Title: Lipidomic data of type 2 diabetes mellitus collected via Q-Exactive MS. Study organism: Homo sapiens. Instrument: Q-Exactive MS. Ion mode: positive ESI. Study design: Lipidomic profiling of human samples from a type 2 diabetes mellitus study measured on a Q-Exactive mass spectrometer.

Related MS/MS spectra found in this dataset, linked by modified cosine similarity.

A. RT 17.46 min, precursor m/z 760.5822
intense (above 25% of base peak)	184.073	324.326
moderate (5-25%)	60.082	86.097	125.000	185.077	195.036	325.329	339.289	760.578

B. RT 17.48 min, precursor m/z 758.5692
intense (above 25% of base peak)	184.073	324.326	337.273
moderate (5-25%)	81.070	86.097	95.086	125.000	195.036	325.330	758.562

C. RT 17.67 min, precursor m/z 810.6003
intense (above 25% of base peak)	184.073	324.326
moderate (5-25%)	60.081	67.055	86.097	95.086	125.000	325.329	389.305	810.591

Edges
C - B: 52.031 (+C4H4)
C - A: 50.018 (+C4H2)

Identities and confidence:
C: PC 38:4, C46H84NO8P, [M+H]+; phosphatidylcholine by its class-specific fragments.
B: Level 3: PC 34:2 | C42H80NO8P | [M+H]+.
A: Fragments are those of a phosphatidylcholine. Mass fits PC 34:1, C42H82NO8P, as [M+H]+.
